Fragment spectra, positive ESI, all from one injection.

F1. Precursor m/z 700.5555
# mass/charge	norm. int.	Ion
97.1007	8.56	C7H13+
99.1166	2.03
111.1165	6.18	C8H15+
117.0907	11.36	C6H13O2+
125.1323	2.29
131.0700	3.75
133.0857	100.00	C6H13O3+
135.1014	2.30
175.0960	2.44
177.1118	28.64	C8H17O4+
191.1426	5.07	C13H19O+
192.1460	2.86
221.1377	3.10
-> Ion C36H78NO11+, likely [M+NH4]+ of C36H74O11; structure open. Likely class: Organooxygen compounds. Estimated probability 0.99. Elutes at 9.9 min.
Possible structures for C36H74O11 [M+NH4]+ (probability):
CCCCCCCCCCCCCCCCOCCOCCOCCOCCOCCOCCOCCOCCOCCOCCO 50%
other 50%

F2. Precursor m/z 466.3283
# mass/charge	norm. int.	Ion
155.0103	3.94
294.3150	100.00	C20H40N+
312.3256	40.31	C20H42NO+
392.2917	13.07	C20H43NO4P+
448.3179	20.52	C23H47NO5P+
466.3285	21.96	C23H49NO6P+ precursor
-> Ion C23H49NO6P+, likely [M+H]+ of C23H48NO6P; structure open. Estimated probability 0.98. Elutes at 10.2 min.

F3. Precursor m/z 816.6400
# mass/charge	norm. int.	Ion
97.1008	7.30	C7H13+
111.1166	6.02	C8H15+
117.0908	13.84	C6H13O2+
125.1323	2.52
131.0703	5.80	C6H11O3+
133.0857	100.00	C6H13O3+
135.1015	2.34
161.1170	2.94
175.0961	4.48	C8H15O4+
177.1119	35.94	C8H17O4+
184.0732	3.10
221.1381	5.22	C10H21O5+
297.3145	2.10
341.3403	4.18	C22H45O2+
-> Ion C42H90NO13+, likely [M+NH4]+ of C42H86O13; structure open. Likely class: Organooxygen compounds. Estimated probability 0.93. Elutes at 11.5 min.
Possible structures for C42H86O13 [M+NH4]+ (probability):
CCCCCCCCCCCCCCCCCCOCCOCCOCCOCCOCCOCCOCCOCCOCCOCCOCCOCCO 49%
other 51%

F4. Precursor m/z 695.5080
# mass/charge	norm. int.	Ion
146.9817	13.66	C2H5NaO4P+
472.4508	2.75
490.4619	2.70
512.4427	100.00	C32H59NNaO2+
513.4464	8.07
636.4358	40.60	C34H64NNaO6P+
637.4397	3.65
695.5096	4.01	C37H73N2NaO6P+ precursor
-> Ion C37H73N2NaO6P+, likely [M+Na]+ of C37H73N2O6P; structure open. Likely class: Sphingolipids. Estimated probability 0.96. Elutes at 13.8 min.

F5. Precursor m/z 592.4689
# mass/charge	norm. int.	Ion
104.1066	100.00	C5H14NO+
124.9996	3.98
184.0731	20.26	C5H15NO4P+
592.4693	60.11	C32H67NO6P+ precursor
-> [M+H]+ of LPC O-24:1, C32H66NO6P. Estimated probability 0.94. Elutes at 14.5 min.

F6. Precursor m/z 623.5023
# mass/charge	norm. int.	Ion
91.0538	38.70	C7H7+
93.0695	28.83	C7H9+
95.0852	53.61	C7H11+
105.0696	31.81	C8H9+
107.0853	17.35	C8H11+
109.1009	35.23	C8H13+
117.0697	26.78	C9H9+
119.0854	31.76	C9H11+
131.0854	40.80	C10H11+
133.1011	19.14	C10H13+
145.1011	25.39	C11H13+
159.1168	18.16	C12H15+
313.2734	19.06	C19H37O3+
623.5034	100.00	C41H67O4+ precursor
-> Ion C41H67O4+, likely [M+H-H2O]+ of C41H68O5; structure open. Likely class: Glycerolipids. Estimated probability 0.96. Elutes at 14.7 min.

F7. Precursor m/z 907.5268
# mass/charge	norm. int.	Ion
203.0526	2.72
265.0084	4.07	C6H11NaO8P+
283.0187	100.00	C6H13NaO9P+
339.2890	8.12	C21H39O3+
441.2378	2.15
625.5181	11.68
647.5002	15.53
665.5112	2.39
-> Ion C47H81NaO13P+, likely [M+Na]+ of C47H81O13P; structure open. Likely class: Glycerophospholipids. Estimated probability 0.98. Elutes at 15.3 min.

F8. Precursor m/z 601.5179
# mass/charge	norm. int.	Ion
93.0694	18.76	C7H9+
95.0851	35.08	C7H11+
97.1008	10.23	C7H13+
105.0695	5.98	C8H9+
107.0852	15.54	C8H11+
109.1008	23.71	C8H13+
121.1009	19.36	C9H13+
123.1166	13.28	C9H15+
133.1009	6.34	C10H13+
135.1166	11.41	C10H15+
163.1479	16.50	C12H19+
239.2364	11.00	C16H31O+
289.2524	7.23	C20H33O+
601.5178	100.00	C39H69O4+ precursor
-> Ion C39H69O4+, likely [M+H-H2O]+ of C39H70O5; structure open. Likely class: Glycerolipids. Estimated probability 0.96. Elutes at 16.0 min.

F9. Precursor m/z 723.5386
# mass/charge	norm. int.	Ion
146.9815	12.46	C2H5NaO4P+
500.4819	2.65
518.4924	2.56
540.4741	100.00	C34H63NNaO2+
664.4663	38.55	C36H68NNaO6P+
723.5411	3.47	C39H77N2NaO6P+ precursor
-> [M+Na]+ of SM 34:2;O2, C39H77N2O6P. Estimated probability 0.98. Elutes at 16.3 min.

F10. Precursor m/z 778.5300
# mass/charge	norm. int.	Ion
146.9816	59.57	C2H5NaO4P+
184.0732	3.61
465.2371	3.52
573.4874	28.56	C37H65O4+
574.4903	4.08
595.4695	100.00
596.4730	14.14
719.4612	57.86	C39H69NaO8P+
720.4670	9.38
778.5351	33.94	C42H78NNaO8P+ precursor
-> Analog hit: PC 34:1 | [M+Na]+ | delta -4.0313 | -H4. 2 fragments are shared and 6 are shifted. Formula C42H78NO8P, [M+Na]+. Probably four fewer hydrogens (two more double bonds or rings); the site is not known. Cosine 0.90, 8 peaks. Elutes at 16.9 min.

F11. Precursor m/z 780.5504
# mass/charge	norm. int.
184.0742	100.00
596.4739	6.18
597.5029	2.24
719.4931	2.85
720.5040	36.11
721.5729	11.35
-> PC 36:5, C44H78NO8P, [M+H]+; phosphatidylcholine by its class-specific fragments. Elutes at 17.0 min.

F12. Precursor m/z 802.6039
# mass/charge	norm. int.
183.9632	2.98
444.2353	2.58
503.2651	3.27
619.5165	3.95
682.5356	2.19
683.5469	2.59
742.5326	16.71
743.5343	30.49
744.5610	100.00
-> Not annotated. Elutes at 17.8 min.

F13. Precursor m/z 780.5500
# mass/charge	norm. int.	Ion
146.9815	59.18	C2H5NaO4P+
184.0729	29.98
465.2371	4.07	C23H39NaO6P+
575.5026	29.08	C37H67O4+
597.4843	100.00
721.4763	65.67	C39H71NaO8P+
780.5500	40.84	C42H80NNaO8P+ precursor
-> Ion C42H80NNaO8P+, likely [M+Na]+ of C42H80NO8P; structure open. Likely class: Glycerophospholipids. Estimated probability 0.96. Elutes at 19.0 min.

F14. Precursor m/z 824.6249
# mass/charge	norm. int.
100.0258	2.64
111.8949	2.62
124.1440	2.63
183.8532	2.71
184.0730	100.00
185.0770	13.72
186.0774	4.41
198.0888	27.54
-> Not annotated. Elutes at 19.6 min.

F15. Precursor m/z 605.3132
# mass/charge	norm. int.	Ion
159.0803	9.77	C11H11O+
193.0412	8.21
213.1638	11.25	C16H21+
215.1430	27.20	C15H19O+
223.0518	26.37	C11H12O3P+
241.0624	8.00
243.1743	9.57	C17H23O+
271.2056	52.39	C19H27O+
279.1141	100.00	C15H20O3P+
297.1249	14.69
335.1770	34.42	C19H28O3P+
343.0857	9.74
361.0963	7.35
605.3152	37.26	C33H51O6P2+ precursor
-> Bis (2,4-di-tert-butylphenyl) pentaerythritol diphosphite, C33H50O6P2, [M+H]+, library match (level 2). SMILES CC(C)(C)c1ccc(OP2OCC3(CO2)COP(Oc2ccc(C(C)(C)C)cc2C(C)(C)C)OC3)c(C(C)(C)C)c1. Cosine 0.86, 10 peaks. Elutes at 20.2 min.

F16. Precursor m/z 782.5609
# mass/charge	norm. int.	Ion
124.9996	2.57
146.9816	58.25	C2H5NaO4P+
184.0730	100.00
467.2527	3.59
577.5181	30.35
599.4999	41.89
723.4930	11.71	C39H73NaO8P+
782.5649	4.12	C42H82NNaO8P+ precursor
-> Ion formula C42H82NNaO8P+; adduct and structure open. Likely class: Glycerophospholipids. Estimated probability 0.97. Elutes at 20.5 min.

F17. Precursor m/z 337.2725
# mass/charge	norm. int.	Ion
95.0851	14.06	C7H11+
97.1008	5.06	C7H13+
107.0852	3.85	C8H11+
109.1009	10.17	C8H13+
121.1010	6.01	C9H13+
123.1166	6.73	C9H15+
133.1010	4.18	C10H13+
135.1167	3.78	C10H15+
147.1166	4.02	C11H15+
161.1322	3.75	C12H17+
163.1478	3.68	C12H19+
245.2263	4.59	C18H29+
263.2368	10.47	C18H31O+
337.2735	100.00	C21H37O3+ precursor
-> Ion formula C21H37O3+; adduct and structure open. Estimated probability 1.00. Elutes at 22.4 min.

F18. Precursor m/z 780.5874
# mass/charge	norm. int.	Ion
294.2787	2.26
389.3072	39.09	C28H39N+•
392.2554	100.00	C19H39NO5P+
639.5397	4.52
762.5521	13.70	C45H79O7P+•
-> Ion formula C45H83NO7P+; adduct and structure open. Likely class: Glycerophospholipids. Estimated probability 0.93. Elutes at 22.7 min.

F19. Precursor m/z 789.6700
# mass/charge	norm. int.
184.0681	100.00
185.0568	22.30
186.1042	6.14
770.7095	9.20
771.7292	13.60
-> No annotation. Elutes at 23.3 min.

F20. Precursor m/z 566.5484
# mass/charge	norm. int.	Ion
282.2787	100.00	C18H36NO+
283.2626	4.32	C18H35O2+
300.2891	31.42	C18H38NO2+
310.3097	70.46	C20H40NO+
311.2933	3.26
328.3205	18.68	C20H42NO2+
-> Ion C36H72NO3+, likely [M+H]+ of C36H71NO3; structure open. Likely class: Fatty Acyls. Estimated probability 0.99. Elutes at 23.4 min.
Possible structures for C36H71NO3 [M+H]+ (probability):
N-hexadecanoyl-N-(2-hydroxyethyl)octadecanamide, CCCCCCCCCCCCCCCCCC(=O)N(CCO)C(=O)CCCCCCCCCCCCCCC 6%
CCCCCCCCCCCCCCCCCC(=O)NCCOC(=O)CCCCCCCCCCCCCCC (in silico) 3%
CCCCCCCCCCCCCCCCCC(=O)OCCNC(=O)CCCCCCCCCCCCCCC (in silico) 3%
other 88%

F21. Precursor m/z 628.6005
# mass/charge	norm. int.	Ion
250.2527	11.94	C17H32N+
252.2683	3.68
262.2526	100.00	C18H32N+
264.2680	29.57	C18H34N+
280.2631	20.73	C18H34NO+
282.2788	6.19	C18H36NO+
610.5914	4.50	C42H76NO+
628.6005	4.98	C42H78NO2+ precursor
-> Ion formula C42H78NO2+; adduct and structure open. Estimated probability 1.00. Elutes at 23.6 min.

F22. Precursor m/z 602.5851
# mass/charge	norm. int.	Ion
236.2373	3.14
250.2530	12.71	C17H32N+
262.2528	100.00	C18H32N+
264.2683	3.75
280.2633	20.28	C18H34NO+
340.3573	2.45
584.5769	3.33
-> Ion formula C40H76NO2+; adduct and structure open. Estimated probability 1.00. Elutes at 23.6 min.

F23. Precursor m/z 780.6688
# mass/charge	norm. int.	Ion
250.2633	4.69
264.2642	54.05
354.3815	2.51
588.5901	4.58
600.6045	100.00	C41H78NO+
602.5952	15.39
618.6018	29.08
655.6498	4.17
737.5726	3.56
-> Ion formula C47H90NO7+; adduct and structure open. Estimated probability 0.92. Elutes at 23.9 min.

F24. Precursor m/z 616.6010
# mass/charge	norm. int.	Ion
250.2528	15.33	C17H32N+
262.2526	100.00	C18H32N+
264.2680	2.61
280.2631	20.41	C18H34NO+
354.3729	2.30
598.5921	2.37
-> Ion formula C41H78NO2+; adduct and structure open. Likely class: Fatty Acyls. Estimated probability 0.99. Elutes at 24.1 min.

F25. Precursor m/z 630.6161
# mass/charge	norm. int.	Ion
252.2685	14.17	C17H34N+
264.2682	100.00	C18H34N+
265.2715	13.72
282.2789	23.36	C18H36NO+
283.2819	3.02
612.6077	2.66
-> ceramide; Cer 18:1;O2/24:1; C42H81NO3; [M+H-H2O]+. Double-bond positions are not determined. Elutes at 24.3 min.

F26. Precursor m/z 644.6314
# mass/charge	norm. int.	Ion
266.2841	12.89	C18H36N+
278.2836	100.00	C19H36N+
296.2942	20.68	C19H38NO+
626.6237	2.28
-> Ion formula C43H82NO2+; adduct and structure open. Likely class: Sphingolipids. Estimated probability 1.00. Elutes at 24.6 min.

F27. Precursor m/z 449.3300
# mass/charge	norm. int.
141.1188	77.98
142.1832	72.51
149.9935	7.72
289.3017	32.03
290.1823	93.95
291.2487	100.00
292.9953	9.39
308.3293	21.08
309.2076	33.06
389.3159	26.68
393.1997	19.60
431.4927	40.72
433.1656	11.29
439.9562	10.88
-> Unknown. Elutes at 25.4 min.

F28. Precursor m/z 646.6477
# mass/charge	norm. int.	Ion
252.2685	12.83	C17H34N+
264.2683	100.00	C18H34N+
265.2718	3.02
278.2839	12.57	C19H36N+
282.2790	20.84	C18H36NO+
292.2997	7.09	C20H38N+
296.2944	2.49
382.4041	2.76
628.6396	2.09
-> Level 3: Cer 18:1;O2/25:0 | C43H85NO3 | [M+H-H2O]+. Elutes at 25.6 min.

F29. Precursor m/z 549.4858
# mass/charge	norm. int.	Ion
95.0852	62.50	C7H11+
97.1009	27.00	C7H13+
107.0853	9.07	C8H11+
109.1010	40.99	C8H13+
111.1167	14.49	C8H15+
121.1010	28.34	C9H13+
123.1167	25.78	C9H15+
135.1168	28.17	C10H15+
137.1324	16.08	C10H17+
149.1323	12.96	C11H17+
211.2056	11.90	C14H27O+
237.2214	13.01	C16H29O+
265.2525	9.57	C18H33O+
549.4869	100.00	C35H65O4+ precursor
-> Ion formula C35H65O4+; adduct and structure open. Likely class: Glycerolipids. Estimated probability 0.99. Elutes at 27.2 min.

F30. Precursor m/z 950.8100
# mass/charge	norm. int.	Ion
93.0695	31.47	C7H9+
95.0852	70.56	C7H11+
109.1009	47.39	C8H13+
121.1010	51.07	C9H13+
133.1011	35.21	C10H13+
135.1167	43.85	C10H15+
265.2523	35.25	C18H33O+
601.5189	100.00	C39H69O4+
602.5223	42.26
603.5342	30.40	C39H71O4+
651.5339	95.65	C43H71O4+
652.5376	49.78
653.5497	74.37	C43H73O4+
654.5540	36.94
-> [M+NH4]+ of TG 58:7, C61H104O6 (rule-based lipid annotation). Sum composition; the individual chains are not resolved. Elutes at 27.4 min.

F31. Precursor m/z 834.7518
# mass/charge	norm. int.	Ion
95.0852	30.35	C7H11+
109.1009	22.34	C8H13+
123.1167	13.64	C9H15+
135.1168	11.12	C10H15+
263.2371	10.89	C18H31O+
535.4717	49.88	C34H63O4+
537.4875	100.00	C34H65O4+
547.4716	11.21	C35H63O4+
549.4872	21.59	C35H65O4+
561.4877	92.87	C36H65O4+
563.5034	36.65	C36H67O4+
575.5032	91.60	C37H67O4+
577.5187	17.53	C37H69O4+
589.5188	13.68	C38H69O4+
-> Level 3: TG 49:2 | C52H96O6 | [M+NH4]+. Sum composition; the individual chains are not resolved. Elutes at 27.5 min.

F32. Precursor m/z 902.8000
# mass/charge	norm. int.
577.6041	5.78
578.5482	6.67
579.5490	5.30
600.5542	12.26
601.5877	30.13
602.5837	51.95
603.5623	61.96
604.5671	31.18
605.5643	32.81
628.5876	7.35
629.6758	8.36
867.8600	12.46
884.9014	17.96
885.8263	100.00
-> No confident match or formula. Elutes at 27.8 min.

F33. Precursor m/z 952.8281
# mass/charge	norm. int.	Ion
95.0852	43.77	C7H11+
109.1009	30.44	C8H13+
121.1010	34.59	C9H13+
133.1011	19.87	C10H13+
135.1167	29.32	C10H15+
265.2522	34.96	C18H33O+
315.2679	27.10	C22H35O+
333.2784	29.86	C22H37O2+
339.2891	24.88	C21H39O3+
577.5182	21.25	C37H69O4+
603.5341	88.28	C39H71O4+
604.5380	33.20
653.5494	100.00	C43H73O4+
654.5540	41.67
-> triacylglycerol; TG 58:6; C61H106O6; [M+NH4]+. Elutes at 27.9 min.

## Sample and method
Species: Homo sapiens
MS platform: LTQ Velos ETD
Study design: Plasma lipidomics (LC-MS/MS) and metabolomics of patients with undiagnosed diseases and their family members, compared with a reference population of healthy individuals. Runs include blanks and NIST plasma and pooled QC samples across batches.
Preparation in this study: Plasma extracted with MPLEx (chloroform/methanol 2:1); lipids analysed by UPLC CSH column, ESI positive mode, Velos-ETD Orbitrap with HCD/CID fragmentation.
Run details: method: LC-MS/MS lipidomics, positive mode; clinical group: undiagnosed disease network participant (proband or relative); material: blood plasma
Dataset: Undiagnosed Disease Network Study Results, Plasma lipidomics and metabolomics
